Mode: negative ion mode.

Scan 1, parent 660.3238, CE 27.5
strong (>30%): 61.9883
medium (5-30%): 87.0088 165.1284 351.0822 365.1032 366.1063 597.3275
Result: Unknown.

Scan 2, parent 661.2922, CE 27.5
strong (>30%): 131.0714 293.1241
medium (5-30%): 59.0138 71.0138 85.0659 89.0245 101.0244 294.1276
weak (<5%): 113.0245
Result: Formula only (level 4): ion C27H49O18-; adduct uncertain.
Fragment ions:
59.0138 C2H3O2-
71.0138 C3H3O2-
85.0659 C5H9O-
89.0245 C3H5O3-
101.0244 C4H5O3-
113.0245 C5H5O3-
131.0714 C6H11O3-
293.1241 C12H21O8-

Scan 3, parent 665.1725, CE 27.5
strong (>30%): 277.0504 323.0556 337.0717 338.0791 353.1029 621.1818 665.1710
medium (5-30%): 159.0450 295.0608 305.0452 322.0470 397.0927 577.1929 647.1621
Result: C30H33O17-; most likely C30H34O17 as [M-H]-. No structure assigned.
Fragment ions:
159.0450 C10H7O2-
277.0504 C17H9O4-
295.0608 C17H11O5-
323.0556 C18H11O6-
337.0717 C19H13O6-
338.0791 C19H14O6-•
353.1029 C20H17O6-
397.0927 C21H17O8-
577.1929 C28H33O13- loss of C2O4
621.1818 C29H33O15- loss of CO2
647.1621 C30H31O16- loss of H2O
665.1710 precursor

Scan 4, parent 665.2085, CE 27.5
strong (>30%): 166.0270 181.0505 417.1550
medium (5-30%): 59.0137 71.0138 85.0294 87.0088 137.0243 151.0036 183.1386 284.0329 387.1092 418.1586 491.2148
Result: C31H37O16-; most likely C31H38O16 as [M-H]-. No structure assigned. Likely class: Lignan glycosides.
Structure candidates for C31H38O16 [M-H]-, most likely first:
COc1cc(C2OCC3C(c4cc(OC)c(OC5OC(COC(=O)CC(=O)O)C(O)C(O)C5O)c(OC)c4)OCC23)cc(OC)c1O (in silico) 0.16
not listed 0.84
Fragment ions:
59.0137 C2H3O2-
71.0138 C3H3O2-
85.0294 C4H5O2-
87.0088 C3H3O3-
137.0243 C7H5O3-
166.0270 C8H6O4-•
181.0505 C9H9O4-
183.1386 C11H19O2-
387.1092 C20H19O8-
417.1550 C22H25O8-

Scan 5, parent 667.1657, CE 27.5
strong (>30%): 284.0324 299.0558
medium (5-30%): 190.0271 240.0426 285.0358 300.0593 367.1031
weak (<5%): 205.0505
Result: C33H31O15-; most likely C33H32O15 as [M-H]-. No structure assigned. Likely class: Flavonoids.
Fragment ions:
205.0505 C11H9O4-
284.0324 C15H8O6-•
299.0558 C16H11O6-
367.1031 C17H19O9-

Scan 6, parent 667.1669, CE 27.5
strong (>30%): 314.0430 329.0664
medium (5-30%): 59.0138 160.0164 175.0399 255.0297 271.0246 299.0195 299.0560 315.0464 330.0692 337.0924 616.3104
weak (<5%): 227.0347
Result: C33H31O15-; most likely C33H32O15 as [M-H]-. No structure assigned.
Structure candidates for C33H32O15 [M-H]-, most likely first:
COc1cc(C=CC(=O)OCC2OC(Oc3cc(O)c4c(=O)cc(-c5cc(OC)c(O)c(OC)c5)oc4c3)C(O)C(O)C2O)ccc1O (in silico) 0.07
COc1cc(C=CC(=O)OCC2OC(Oc3cc4oc(-c5ccc(O)c(OC)c5)cc(=O)c4c(O)c3OC)C(O)C(O)C2O)ccc1O (in silico) 0.03
not listed 0.90
Fragment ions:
59.0138 C2H3O2-
175.0399 C10H7O3-
227.0347 C13H7O4-
299.0560 C16H11O6-
314.0430 C16H10O7-•
329.0664 C17H13O7-
337.0924 C16H17O8-

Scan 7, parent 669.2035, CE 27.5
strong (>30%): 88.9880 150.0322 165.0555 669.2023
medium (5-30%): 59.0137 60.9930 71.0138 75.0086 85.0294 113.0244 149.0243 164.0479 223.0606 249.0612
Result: C30H37O17-; most likely C30H38O17 as [M-H]-. No structure assigned.
Fragment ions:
59.0137 C2H3O2-
60.9930 CHO3-
71.0138 C3H3O2-
75.0086 C2H3O3-
85.0294 C4H5O2-
88.9880 C2HO4-
113.0244 C5H5O3-
149.0243 C8H5O3-
150.0322 C8H6O3-•
164.0479 C9H8O3-•
165.0555 C9H9O3-
249.0612 C9H13O8-
669.2023 precursor

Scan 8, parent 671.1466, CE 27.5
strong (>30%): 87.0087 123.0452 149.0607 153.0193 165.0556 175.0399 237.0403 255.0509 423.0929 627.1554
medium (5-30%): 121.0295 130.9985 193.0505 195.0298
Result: Ion formula probably C28H31O19-.
Fragment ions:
87.0087 C3H3O3-
121.0295 C7H5O2-
123.0452 C7H7O2-
130.9985 C4H3O5-
149.0607 C9H9O2-
153.0193 C7H5O4-
165.0556 C9H9O3-
175.0399 C10H7O3-
193.0505 C10H9O4-
195.0298 C9H7O5-
237.0403 C11H9O6-
255.0509 C11H11O7-
423.0929 C19H19O11-
627.1554 C27H31O17- loss of CO2

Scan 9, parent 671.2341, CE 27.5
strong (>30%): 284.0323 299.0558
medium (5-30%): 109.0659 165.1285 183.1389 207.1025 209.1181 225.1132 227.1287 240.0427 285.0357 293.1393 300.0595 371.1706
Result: C34H39O14-; most likely C34H40O14 as [M-H]-. No structure assigned.
Fragment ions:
109.0659 C7H9O-
165.1285 C11H17O-
183.1389 C11H19O2-
207.1025 C12H15O3-
209.1181 C12H17O3-
225.1132 C12H17O4-
227.1287 C12H19O4-
284.0323 C15H8O6-•
293.1393 C16H21O5-
299.0558 C16H11O6-
371.1706 C18H27O8-

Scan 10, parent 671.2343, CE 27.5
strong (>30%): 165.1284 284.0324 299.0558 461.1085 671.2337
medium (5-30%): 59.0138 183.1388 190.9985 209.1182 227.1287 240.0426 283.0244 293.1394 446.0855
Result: C34H39O14-; most likely C34H40O14 as [M-H]-. No structure assigned.
Fragment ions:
59.0138 C2H3O2-
165.1284 C11H17O-
183.1388 C11H19O2-
209.1182 C12H17O3-
227.1287 C12H19O4-
284.0324 C15H8O6-•
293.1394 C16H21O5-
299.0558 C16H11O6-
446.0855 C21H18O11-•
461.1085 C22H21O11-
671.2337 precursor

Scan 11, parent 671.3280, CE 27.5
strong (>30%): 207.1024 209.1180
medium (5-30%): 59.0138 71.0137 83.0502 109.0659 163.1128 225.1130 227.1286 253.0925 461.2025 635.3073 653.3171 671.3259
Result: C33H51O14-; most likely C33H52O14 as [M-H]-. No structure assigned.
Fragment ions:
59.0138 C2H3O2-
71.0137 C3H3O2-
83.0502 C5H7O-
109.0659 C7H9O-
163.1128 C11H15O-
207.1024 C12H15O3-
209.1180 C12H17O3-
225.1130 C12H17O4-
227.1286 C12H19O4-
253.0925 C9H17O8-
461.2025 C21H33O11-
635.3073 C33H47O12- loss of 2 H2O
653.3171 C33H49O13- loss of H2O
671.3259 precursor

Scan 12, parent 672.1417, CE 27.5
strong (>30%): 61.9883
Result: Level 4: C27H30NO19-.

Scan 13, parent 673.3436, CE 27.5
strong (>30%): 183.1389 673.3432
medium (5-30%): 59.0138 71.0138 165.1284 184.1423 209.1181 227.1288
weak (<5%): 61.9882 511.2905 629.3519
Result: C33H53O14-; most likely C33H54O14 as [M-H]-. No structure assigned.
Fragment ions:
59.0138 C2H3O2-
71.0138 C3H3O2-
165.1284 C11H17O-
183.1389 C11H19O2-
209.1181 C12H17O3-
227.1288 C12H19O4-
511.2905 C27H43O9- loss of C6H10O5
673.3432 precursor

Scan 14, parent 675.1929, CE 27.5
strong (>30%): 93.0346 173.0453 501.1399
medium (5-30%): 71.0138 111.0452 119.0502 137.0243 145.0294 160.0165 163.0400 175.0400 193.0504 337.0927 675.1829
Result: The ion is C32H35O16-.
Fragment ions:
71.0138 C3H3O2-
93.0346 C6H5O-
111.0452 C6H7O2-
119.0502 C8H7O-
137.0243 C7H5O3-
145.0294 C9H5O2-
163.0400 C9H7O3-
173.0453 C7H9O5-
175.0400 C10H7O3-
193.0504 C10H9O4-
337.0927 C16H17O8-
501.1399 C25H25O11- loss of C7H10O5

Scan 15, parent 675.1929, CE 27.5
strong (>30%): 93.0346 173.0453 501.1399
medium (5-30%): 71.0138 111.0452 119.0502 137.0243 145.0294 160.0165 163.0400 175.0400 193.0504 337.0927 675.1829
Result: The ion is C32H35O16-.
Fragment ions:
71.0138 C3H3O2-
93.0346 C6H5O-
111.0452 C6H7O2-
119.0502 C8H7O-
137.0243 C7H5O3-
145.0294 C9H5O2-
163.0400 C9H7O3-
173.0453 C7H9O5-
175.0400 C10H7O3-
193.0504 C10H9O4-
337.0927 C16H17O8-
501.1399 C25H25O11- loss of C7H10O5

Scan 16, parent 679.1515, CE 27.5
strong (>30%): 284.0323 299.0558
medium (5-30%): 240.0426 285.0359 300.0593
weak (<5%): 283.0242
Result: C30H31O18-; most likely C30H32O18 as [M-H]-. No structure assigned.
Fragment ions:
284.0323 C15H8O6-•
299.0558 C16H11O6-

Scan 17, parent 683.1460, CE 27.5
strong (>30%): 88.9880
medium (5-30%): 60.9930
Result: Ion formula probably C29H31O19-.
Fragment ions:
60.9930 CHO3-
88.9880 C2HO4-

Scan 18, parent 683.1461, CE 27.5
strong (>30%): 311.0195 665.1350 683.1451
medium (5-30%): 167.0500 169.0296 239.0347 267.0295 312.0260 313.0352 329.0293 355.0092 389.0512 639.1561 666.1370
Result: C29H31O19-; most likely C29H32O19 as [M-H]-. No structure assigned.
Fragment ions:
167.0500 C12H7O-
313.0352 C16H9O7-
389.0512 C18H13O10-
639.1561 C28H31O17- loss of CO2
665.1350 C29H29O18- loss of H2O
683.1451 precursor

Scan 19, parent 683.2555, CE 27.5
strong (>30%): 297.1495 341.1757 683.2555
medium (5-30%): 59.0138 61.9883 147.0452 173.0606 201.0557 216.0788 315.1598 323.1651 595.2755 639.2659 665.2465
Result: The ion is C32H43O16-.
Fragment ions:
59.0138 C2H3O2-
147.0452 C9H7O2-
173.0606 C11H9O2-
201.0557 C12H9O3-
216.0788 C13H12O3-•
297.1495 C19H21O3-
315.1598 C19H23O4-
323.1651 C21H23O3-
341.1757 C21H25O4-
595.2755 C30H43O12- loss of C2O4
639.2659 C31H43O14- loss of CO2
665.2465 C32H41O15- loss of H2O
683.2555 precursor

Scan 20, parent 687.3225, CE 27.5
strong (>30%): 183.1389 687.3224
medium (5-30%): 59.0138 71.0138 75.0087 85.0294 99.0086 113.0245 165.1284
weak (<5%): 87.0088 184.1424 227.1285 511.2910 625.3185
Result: C33H51O15-; most likely C33H52O15 as [M-H]-. No structure assigned.
Fragment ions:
59.0138 C2H3O2-
71.0138 C3H3O2-
75.0087 C2H3O3-
85.0294 C4H5O2-
87.0088 C3H3O3-
99.0086 C4H3O3-
113.0245 C5H5O3-
165.1284 C11H17O-
183.1389 C11H19O2-
227.1285 C12H19O4-
511.2910 C27H43O9- loss of C6H8O6
687.3224 precursor

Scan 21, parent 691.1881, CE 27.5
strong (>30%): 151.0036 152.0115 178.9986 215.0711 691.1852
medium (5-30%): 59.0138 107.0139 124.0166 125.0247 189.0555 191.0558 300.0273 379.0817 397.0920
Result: C32H35O17-; most likely C32H36O17 as [M-H]-. No structure assigned.
Fragment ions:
59.0138 C2H3O2-
124.0166 C6H4O3-•
125.0247 C6H5O3-
152.0115 C7H4O4-•
189.0555 C11H9O3-
191.0558 C7H11O6-
215.0711 C13H11O3-
300.0273 C15H8O7-•
379.0817 C21H15O7-
691.1852 precursor

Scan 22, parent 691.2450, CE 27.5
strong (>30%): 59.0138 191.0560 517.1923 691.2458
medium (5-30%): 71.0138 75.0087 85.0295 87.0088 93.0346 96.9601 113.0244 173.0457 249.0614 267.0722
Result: Ion formula probably C30H43O18-.
Fragment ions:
59.0138 C2H3O2-
71.0138 C3H3O2-
75.0087 C2H3O3-
85.0295 C4H5O2-
87.0088 C3H3O3-
93.0346 C6H5O-
113.0244 C5H5O3-
173.0457 C7H9O5-
191.0560 C7H11O6-
249.0614 C9H13O8-
267.0722 C9H15O9-
517.1923 C23H33O13- loss of C7H10O5
691.2458 precursor

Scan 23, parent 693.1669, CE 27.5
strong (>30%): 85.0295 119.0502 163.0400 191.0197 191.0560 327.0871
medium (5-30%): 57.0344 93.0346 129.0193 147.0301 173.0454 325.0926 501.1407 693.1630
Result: C31H33O18-; most likely C31H34O18 as [M-H]-. No structure assigned.
Fragment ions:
57.0344 C3H5O-
85.0295 C4H5O2-
93.0346 C6H5O-
119.0502 C8H7O-
129.0193 C5H5O4-
147.0301 C5H7O5-
163.0400 C9H7O3-
173.0454 C7H9O5-
191.0197 C6H7O7-
191.0560 C7H11O6-
325.0926 C15H17O8-
327.0871 C18H15O6-
501.1407 C25H25O11- loss of C6H8O7
693.1630 precursor

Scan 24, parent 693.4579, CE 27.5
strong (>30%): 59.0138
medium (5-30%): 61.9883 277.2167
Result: No annotation.

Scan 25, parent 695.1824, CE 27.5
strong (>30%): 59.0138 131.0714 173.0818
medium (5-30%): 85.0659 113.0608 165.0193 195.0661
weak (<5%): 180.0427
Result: Formula only (level 4): C31H36O18, [M-H]-.
Fragment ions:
59.0138 C2H3O2-
85.0659 C5H9O-
113.0608 C6H9O2-
131.0714 C6H11O3-
165.0193 C8H5O4-
173.0818 C8H13O4-
195.0661 C10H11O4-

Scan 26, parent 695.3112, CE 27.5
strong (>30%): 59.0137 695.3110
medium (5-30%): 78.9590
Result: Unknown.

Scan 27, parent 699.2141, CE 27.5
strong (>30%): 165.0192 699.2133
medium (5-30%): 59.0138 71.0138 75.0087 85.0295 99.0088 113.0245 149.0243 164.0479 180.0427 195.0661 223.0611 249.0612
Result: C31H39O18-; most likely C31H40O18 as [M-H]-. No structure assigned.
Fragment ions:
59.0138 C2H3O2-
71.0138 C3H3O2-
75.0087 C2H3O3-
85.0295 C4H5O2-
99.0088 C4H3O3-
113.0245 C5H5O3-
149.0243 C8H5O3-
164.0479 C9H8O3-•
165.0192 C8H5O4-
180.0427 C9H8O4-•
195.0661 C10H11O4-
223.0611 C11H11O5-
249.0612 C9H13O8-
699.2133 precursor

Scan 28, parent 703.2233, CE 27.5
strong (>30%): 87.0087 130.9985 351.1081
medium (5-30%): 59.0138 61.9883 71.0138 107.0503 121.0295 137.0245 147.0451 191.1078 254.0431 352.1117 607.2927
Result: The ion is C34H39O16-.
Fragment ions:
59.0138 C2H3O2-
71.0138 C3H3O2-
87.0087 C3H3O3-
107.0503 C7H7O-
121.0295 C7H5O2-
130.9985 C4H3O5-
137.0245 C7H5O3-
147.0451 C9H7O2-
191.1078 C12H15O2-
254.0431 C11H10O7-•
351.1081 C17H19O8-

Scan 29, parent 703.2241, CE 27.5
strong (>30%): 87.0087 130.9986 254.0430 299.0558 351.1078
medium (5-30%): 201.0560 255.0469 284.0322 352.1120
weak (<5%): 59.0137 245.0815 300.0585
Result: The ion is C34H39O16-.
Fragment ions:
59.0137 C2H3O2-
87.0087 C3H3O3-
130.9986 C4H3O5-
201.0560 C12H9O3-
245.0815 C14H13O4-
254.0430 C11H10O7-•
284.0322 C15H8O6-•
299.0558 C16H11O6-

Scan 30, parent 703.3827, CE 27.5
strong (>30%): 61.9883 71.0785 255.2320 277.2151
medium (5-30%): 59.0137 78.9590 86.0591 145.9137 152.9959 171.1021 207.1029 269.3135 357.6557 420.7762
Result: Unknown.

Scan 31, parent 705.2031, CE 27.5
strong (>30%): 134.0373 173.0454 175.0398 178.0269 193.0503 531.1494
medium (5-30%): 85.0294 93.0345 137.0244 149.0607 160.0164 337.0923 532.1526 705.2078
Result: C33H37O17-; most likely C33H38O17 as [M-H]-. No structure assigned. Likely class: Organooxygen compounds.
Fragment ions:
85.0294 C4H5O2-
93.0345 C6H5O-
134.0373 C8H6O2-•
137.0244 C7H5O3-
149.0607 C9H9O2-
173.0454 C7H9O5-
175.0398 C10H7O3-
178.0269 C9H6O4-•
193.0503 C10H9O4-
337.0923 C16H17O8-
705.2078 precursor

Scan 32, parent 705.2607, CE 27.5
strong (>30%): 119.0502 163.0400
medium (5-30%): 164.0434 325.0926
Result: Unknown.

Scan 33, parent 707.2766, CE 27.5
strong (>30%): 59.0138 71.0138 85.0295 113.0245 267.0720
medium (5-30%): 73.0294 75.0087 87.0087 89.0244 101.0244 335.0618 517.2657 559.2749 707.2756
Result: Ion formula probably C31H47O18-.
Fragment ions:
59.0138 C2H3O2-
71.0138 C3H3O2-
73.0294 C3H5O2-
75.0087 C2H3O3-
85.0295 C4H5O2-
87.0087 C3H3O3-
89.0244 C3H5O3-
101.0244 C4H5O3-
113.0245 C5H5O3-
267.0720 C9H15O9-
335.0618 C12H15O11-
517.2657 C25H41O11- loss of C6H6O7
559.2749 C27H43O12- loss of C4H4O6
707.2756 precursor
